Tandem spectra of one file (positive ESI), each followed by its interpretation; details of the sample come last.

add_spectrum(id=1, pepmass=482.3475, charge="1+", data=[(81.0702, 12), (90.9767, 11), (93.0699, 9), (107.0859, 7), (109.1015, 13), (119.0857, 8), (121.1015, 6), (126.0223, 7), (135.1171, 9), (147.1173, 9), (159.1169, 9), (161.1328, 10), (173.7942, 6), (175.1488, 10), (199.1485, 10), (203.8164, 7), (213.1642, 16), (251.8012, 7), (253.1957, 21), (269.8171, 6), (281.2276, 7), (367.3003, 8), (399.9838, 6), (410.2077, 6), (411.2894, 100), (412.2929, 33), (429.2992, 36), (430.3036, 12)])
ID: C27H48NO6+; most likely C27H44O6 as [M+NH4]+. No structure assigned. Likely class: Steroids and steroid derivatives. RT 273 s.
Ranked candidates for C27H44O6 [M+NH4]+: CC(CC=CC(CO)C(=O)O)C1CCC2C3C(O)CC4CC(O)CCC4(C)C3CC(O)C12C (30%); CC(=CCCC(C)C1CCC2C3C(O)CC4CC(O)CC(O)C4(C)C3CC(O)C12C)C(=O)O (4%); none of these (66%)
Peaks: 81.0702 = C6H9+; 93.0699 = C7H9+; 107.0859 = C8H11+; 109.1015 = C8H13+; 119.0857 = C9H11+; 121.1015 = C9H13+; 135.1171 = C10H15+; 147.1173 = C11H15+; 159.1169 = C12H15+; 161.1328 = C12H17+; 175.1488 = C13H19+; 199.1485 = C15H19+; 213.1642 = C16H21+; 253.1957 = C19H25+; 367.3003 = C26H39O+; 411.2894 = C27H39O3+ (H9NO3 lost); 429.2992 = C27H41O4+ (2 H2O + NH3 lost)

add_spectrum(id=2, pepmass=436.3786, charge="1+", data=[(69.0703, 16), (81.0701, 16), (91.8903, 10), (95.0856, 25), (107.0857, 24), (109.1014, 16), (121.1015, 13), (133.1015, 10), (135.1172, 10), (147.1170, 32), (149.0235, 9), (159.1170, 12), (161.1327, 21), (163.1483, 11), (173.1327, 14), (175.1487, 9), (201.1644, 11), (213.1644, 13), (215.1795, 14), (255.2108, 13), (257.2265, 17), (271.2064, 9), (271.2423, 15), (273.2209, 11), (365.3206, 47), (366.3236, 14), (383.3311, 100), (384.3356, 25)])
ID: Ion formula C27H50NO3+; adduct and structure open. RT 274 s.
Ranked candidates for C27H46O3 [M+NH4]+: CC(C)=CCCC(C)C1CCC2C3C(O)CC4CC(O)CCC4(C)C3CC(O)C12C (16%); none of these (84%)
Peaks: 69.0703 = C5H9+; 81.0701 = C6H9+; 95.0856 = C7H11+; 107.0857 = C8H11+; 109.1014 = C8H13+; 121.1015 = C9H13+; 133.1015 = C10H13+; 135.1172 = C10H15+; 147.1170 = C11H15+; 159.1170 = C12H15+; 161.1327 = C12H17+; 163.1483 = C12H19+; 173.1327 = C13H17+; 175.1487 = C13H19+; 201.1644 = C15H21+; 213.1644 = C16H21+; 215.1795 = C16H23+; 365.3206 = C27H41+ (H9NO3 lost); 383.3311 = C27H43O+ (2 H2O + NH3 lost)

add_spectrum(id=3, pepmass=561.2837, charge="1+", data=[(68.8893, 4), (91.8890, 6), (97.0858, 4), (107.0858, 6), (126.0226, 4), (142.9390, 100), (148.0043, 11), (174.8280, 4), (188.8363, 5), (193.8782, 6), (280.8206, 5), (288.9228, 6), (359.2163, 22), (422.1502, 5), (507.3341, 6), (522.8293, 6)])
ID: No confident match or formula. RT 274 s.

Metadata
Organism: Mus musculus
Mass spectrometer: Q Exactive
Preparation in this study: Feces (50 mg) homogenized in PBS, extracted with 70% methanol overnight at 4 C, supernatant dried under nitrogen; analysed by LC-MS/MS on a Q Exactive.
Material: feces
Treatment: mono-colonized with Bacteroides salanitronis
Title: Mono-Colonized GF Reporter Mice
